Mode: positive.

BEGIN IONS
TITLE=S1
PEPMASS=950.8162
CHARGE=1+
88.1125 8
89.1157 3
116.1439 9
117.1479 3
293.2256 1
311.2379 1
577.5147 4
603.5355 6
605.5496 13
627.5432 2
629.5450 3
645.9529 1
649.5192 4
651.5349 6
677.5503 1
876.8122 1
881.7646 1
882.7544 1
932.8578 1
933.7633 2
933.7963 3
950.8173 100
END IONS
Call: Ion formula C61H108NO6+; adduct and structure open. Likely class: Glycerolipids. (p = 0.99). Observed at 10.6 min.

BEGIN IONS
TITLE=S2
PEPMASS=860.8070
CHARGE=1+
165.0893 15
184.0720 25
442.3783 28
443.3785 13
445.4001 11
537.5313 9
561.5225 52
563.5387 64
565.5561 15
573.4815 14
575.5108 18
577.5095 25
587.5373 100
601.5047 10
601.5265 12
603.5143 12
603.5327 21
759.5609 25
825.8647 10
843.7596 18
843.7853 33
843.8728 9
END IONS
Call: Fragment formulas: 587.5373 C39H71O3+, 563.5387 C37H71O3+. Ion formula C55H106NO5+; adduct and structure open. Likely class: Glycerolipids. (p = 0.99). Observed at 10.8 min.

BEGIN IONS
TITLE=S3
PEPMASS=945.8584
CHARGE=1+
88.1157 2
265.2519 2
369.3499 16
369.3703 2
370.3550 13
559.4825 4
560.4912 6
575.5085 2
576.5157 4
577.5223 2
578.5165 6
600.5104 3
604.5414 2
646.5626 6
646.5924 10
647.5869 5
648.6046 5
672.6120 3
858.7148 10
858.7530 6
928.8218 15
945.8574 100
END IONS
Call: Ion formula C59H113N2O6+; adduct and structure open. This ion alone may not settle the call. (p = 0.96). Observed at 10.8 min.

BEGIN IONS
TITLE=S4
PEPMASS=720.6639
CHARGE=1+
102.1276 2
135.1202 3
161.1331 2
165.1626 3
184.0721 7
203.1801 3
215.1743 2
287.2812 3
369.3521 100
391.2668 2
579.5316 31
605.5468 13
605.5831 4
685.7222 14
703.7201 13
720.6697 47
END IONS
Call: [M+NH4]+ of CE 22:3, C49H82O2 (rule-based lipid annotation). Observed at 11.0 min.

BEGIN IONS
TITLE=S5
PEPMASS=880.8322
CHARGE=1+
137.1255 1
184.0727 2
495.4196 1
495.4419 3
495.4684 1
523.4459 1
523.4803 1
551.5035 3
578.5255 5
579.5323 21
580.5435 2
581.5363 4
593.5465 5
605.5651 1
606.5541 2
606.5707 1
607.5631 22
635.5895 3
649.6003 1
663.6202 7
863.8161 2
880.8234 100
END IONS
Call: Fragments: 579.5323 C37H71O4+, 551.5035 C35H67O4+, 495.4419 C31H59O4+. Formula only (level 4): ion C55H110NO6+; adduct uncertain. Observed at 11.0 min.

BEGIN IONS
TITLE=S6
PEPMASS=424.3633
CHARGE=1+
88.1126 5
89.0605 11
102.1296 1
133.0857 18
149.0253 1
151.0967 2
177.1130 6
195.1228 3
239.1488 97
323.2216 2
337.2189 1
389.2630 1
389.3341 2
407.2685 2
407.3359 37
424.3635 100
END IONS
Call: Ion formula C22H50NO6+; adduct and structure open. Likely class: Organooxygen compounds. (p = 0.99). Observed at 13.4 min.

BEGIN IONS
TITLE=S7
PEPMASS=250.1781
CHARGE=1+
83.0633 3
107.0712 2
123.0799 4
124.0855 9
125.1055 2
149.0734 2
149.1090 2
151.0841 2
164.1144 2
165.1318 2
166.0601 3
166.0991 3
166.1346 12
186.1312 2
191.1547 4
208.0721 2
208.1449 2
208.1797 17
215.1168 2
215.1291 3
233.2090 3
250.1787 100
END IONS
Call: Ion formula C13H25NNaO2+; adduct and structure open. This ion alone may not settle the call. (p = 0.90). Observed at 18.3 min.

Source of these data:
Species: Homo sapiens
Clinical group: Sudden Infant Death Syndrome
Material: postmortem serum
Method: positive mode
Dataset: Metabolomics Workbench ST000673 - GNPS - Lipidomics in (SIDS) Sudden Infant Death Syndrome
